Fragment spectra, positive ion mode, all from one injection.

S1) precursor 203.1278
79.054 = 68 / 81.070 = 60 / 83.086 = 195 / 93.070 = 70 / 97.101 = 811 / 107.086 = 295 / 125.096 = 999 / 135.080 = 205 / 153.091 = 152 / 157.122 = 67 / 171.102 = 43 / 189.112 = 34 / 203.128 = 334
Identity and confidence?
The ion is C10H19O4+. Possibly formed in the source. RT = 555 s.
Fragment ions: 79.054 = C6H7+ (loss of C4H12O4); 81.070 = C6H9+ (loss of C4H10O4); 83.086 = C6H11+ (loss of C4H8O4); 93.070 = C7H9+ (loss of C3H10O4); 97.101 = C7H13+ (loss of C3H6O4); 107.086 = C8H11+ (loss of C2H8O4); 125.096 = C8H13O+ (loss of C2H6O3); 135.080 = C9H11O+ (loss of CH8O3); 153.091 = C9H13O2+ (loss of CH6O2); 157.122 = C9H17O2+ (loss of CH2O2); 171.102 = C9H15O3+ (loss of CH4O); 203.128 = C10H19O4+ (precursor)

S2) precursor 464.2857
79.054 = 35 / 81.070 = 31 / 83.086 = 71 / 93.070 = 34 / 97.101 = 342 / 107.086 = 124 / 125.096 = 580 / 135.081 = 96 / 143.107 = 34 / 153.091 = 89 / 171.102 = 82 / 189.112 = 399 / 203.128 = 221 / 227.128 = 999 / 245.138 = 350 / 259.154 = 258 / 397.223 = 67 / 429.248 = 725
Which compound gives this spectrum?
Ion C22H42NO9+, likely [M+NH4]+ of C22H38O9; structure open. RT = 560 s.
Ranked candidates for C22H38O9 [M+NH4]+: COC(=O)CCCCCCCC(=O)OCC(O)COC(=O)CCCCCCCC(=O)O (in silico) 0.05; COC(=O)CCCCCCCC(=O)OC(CO)COC(=O)CCCCCCCC(=O)O (in silico) 0.04; COC(=O)CCCCCCCC(=O)OCC(CO)OC(=O)CCCCCCCC(=O)O (in silico) 0.04; something else 0.87
Fragment ions: 83.086 = C6H11+; 97.101 = C7H13+; 107.086 = C8H11+; 125.096 = C8H13O+; 135.081 = C9H11O+; 153.091 = C9H13O2+; 171.102 = C9H15O3+; 189.112 = C9H17O4+; 203.128 = C10H19O4+; 227.128 = C12H19O4+; 245.138 = C12H21O5+; 259.154 = C13H23O5+; 397.223 = C21H33O7+ (loss of CH9NO2); 429.248 = C22H37O8+ (loss of H2O + NH3)

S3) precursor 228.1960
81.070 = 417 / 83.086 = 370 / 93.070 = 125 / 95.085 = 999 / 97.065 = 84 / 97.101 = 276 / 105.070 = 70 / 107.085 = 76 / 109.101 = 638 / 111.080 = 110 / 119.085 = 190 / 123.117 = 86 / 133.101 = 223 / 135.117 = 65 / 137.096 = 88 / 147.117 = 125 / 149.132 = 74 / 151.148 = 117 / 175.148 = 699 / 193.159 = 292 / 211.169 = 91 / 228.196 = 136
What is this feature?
The ion is C13H26NO2+. Likely class: Fatty Acyls. RT = 561 s.
Fragment ions: 81.070 = C6H9+ (loss of C7H17NO2); 83.086 = C6H11+ (loss of C7H15NO2); 93.070 = C7H9+ (loss of C6H17NO2); 95.085 = C7H11+ (loss of C6H15NO2); 97.065 = C6H9O+ (loss of C7H17NO); 97.101 = C7H13+ (loss of C6H13NO2); 105.070 = C8H9+ (loss of C5H17NO2); 107.085 = C8H11+ (loss of C5H15NO2); 109.101 = C8H13+ (loss of C5H13NO2); 111.080 = C7H11O+ (loss of C6H15NO); 119.085 = C9H11+ (loss of C4H15NO2); 123.117 = C9H15+ (loss of C4H11NO2); 133.101 = C10H13+ (loss of C3H13NO2); 135.117 = C10H15+ (loss of C3H11NO2); 147.117 = C11H15+ (loss of C2H11NO2); 149.132 = C11H17+ (loss of C2H9NO2); 151.148 = C11H19+ (loss of C2H7NO2); 175.148 = C13H19+ (loss of 2 H2O + NH3); 193.159 = C13H21O+ (loss of H2O + NH3); 211.169 = C13H23O2+ (loss of NH3); 228.196 = C13H26NO2+ (precursor)

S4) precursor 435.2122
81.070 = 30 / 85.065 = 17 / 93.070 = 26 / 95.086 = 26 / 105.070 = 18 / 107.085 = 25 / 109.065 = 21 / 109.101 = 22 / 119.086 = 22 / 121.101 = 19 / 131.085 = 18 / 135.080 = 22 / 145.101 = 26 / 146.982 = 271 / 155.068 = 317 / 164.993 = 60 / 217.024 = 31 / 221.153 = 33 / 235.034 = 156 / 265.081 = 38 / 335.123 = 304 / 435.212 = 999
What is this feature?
Ion C18H37NaO8P+, likely [M+Na]+ of C18H37O8P; structure open. Likely class: Organic phosphoric acids and derivatives. RT = 564 s.
Ranked candidates for C18H37O8P [M+Na]+: bis(2-butoxyethyl) 2-(4-oxobutoxy)ethyl phosphate, CCCCOCCOP(=O)(OCCOCCCC)OCCOCCCC=O 0.43; something else 0.57
Fragment ions: 81.070 = C6H9+; 85.065 = C5H9O+; 93.070 = C7H9+; 95.086 = C7H11+; 105.070 = C8H9+; 107.085 = C8H11+; 109.065 = C7H9O+; 109.101 = C8H13+; 119.086 = C9H11+; 121.101 = C9H13+; 131.085 = C10H11+; 135.080 = C9H11O+; 145.101 = C11H13+; 146.982 = C2H5NaO4P+; 155.068 = C6H12NaO3+; 164.993 = C2H7NaO5P+; 217.024 = C6H11NaO5P+; 221.153 = C14H21O2+; 235.034 = C6H13NaO6P+; 265.081 = C8H19NaO6P+ (loss of C10H18O2); 335.123 = C12H25NaO7P+ (loss of C6H12O); 435.212 = C18H37NaO8P+ (precursor)

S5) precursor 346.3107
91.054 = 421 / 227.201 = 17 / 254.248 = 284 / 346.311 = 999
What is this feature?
Ion C23H40NO+, likely [M]+ of C23H40NO; structure open. Likely class: Benzene and substituted derivatives. RT = 568 s.
Ranked candidates for C23H40NO [M]+: CC(=O)CCCCCCCCCCCC[N+](C)(C)Cc1ccccc1 0.06; CCCCCCCCCCCC(=O)CC[N+](C)(C)Cc1ccccc1 (in silico) 0.04; CCCCCCCCC(=O)CCCCC[N+](C)(C)Cc1ccccc1 (in silico) 0.03; something else 0.87
Fragment ions: 91.054 = C7H7+; 254.248 = C16H32NO+ (loss of C7H8); 346.311 = C23H40NO+ (precursor)

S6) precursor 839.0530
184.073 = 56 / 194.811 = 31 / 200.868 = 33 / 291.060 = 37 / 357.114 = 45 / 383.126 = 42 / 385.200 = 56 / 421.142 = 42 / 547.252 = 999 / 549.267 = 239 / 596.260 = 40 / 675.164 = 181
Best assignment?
Not annotated. RT = 570 s

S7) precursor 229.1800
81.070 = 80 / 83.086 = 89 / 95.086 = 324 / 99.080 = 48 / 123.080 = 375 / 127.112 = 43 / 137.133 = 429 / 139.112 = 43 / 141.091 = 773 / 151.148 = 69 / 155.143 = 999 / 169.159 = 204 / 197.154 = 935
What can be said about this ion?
The ion is C13H25O3+. RT = 574 s.
Fragment ions: 81.070 = C6H9+ (loss of C7H16O3); 83.086 = C6H11+ (loss of C7H14O3); 95.086 = C7H11+ (loss of C6H14O3); 99.080 = C6H11O+ (loss of C7H14O2); 123.080 = C8H11O+ (loss of C5H14O2); 127.112 = C8H15O+ (loss of C5H10O2); 137.133 = C10H17+ (loss of C3H8O3); 139.112 = C9H15O+ (loss of C4H10O2); 141.091 = C8H13O2+ (loss of C5H12O); 151.148 = C11H19+ (loss of C2H6O3); 155.143 = C10H19O+ (loss of C3H6O2); 169.159 = C11H21O+ (loss of C2H4O2); 197.154 = C12H21O2+ (loss of CH4O)

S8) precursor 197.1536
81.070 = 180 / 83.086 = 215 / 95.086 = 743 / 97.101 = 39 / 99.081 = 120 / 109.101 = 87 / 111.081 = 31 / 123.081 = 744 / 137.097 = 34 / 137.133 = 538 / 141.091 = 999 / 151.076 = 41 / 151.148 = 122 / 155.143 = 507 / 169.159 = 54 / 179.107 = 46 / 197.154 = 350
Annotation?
The ion is C12H21O2+. RT = 575 s.
Fragment ions: 81.070 = C6H9+ (loss of C6H12O2); 83.086 = C6H11+ (loss of C6H10O2); 95.086 = C7H11+ (loss of C5H10O2); 99.081 = C6H11O+ (loss of C6H10O); 109.101 = C8H13+ (loss of C4H8O2); 123.081 = C8H11O+ (loss of C4H10O); 137.133 = C10H17+ (loss of C2H4O2); 141.091 = C8H13O2+ (loss of C4H8); 151.148 = C11H19+ (loss of CH2O2); 155.143 = C10H19O+ (loss of C2H2O); 169.159 = C11H21O+ (loss of CO); 197.154 = C12H21O2+ (precursor)

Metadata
Source given for the study: environmental samples
Acquired on: Q Exactive
Material: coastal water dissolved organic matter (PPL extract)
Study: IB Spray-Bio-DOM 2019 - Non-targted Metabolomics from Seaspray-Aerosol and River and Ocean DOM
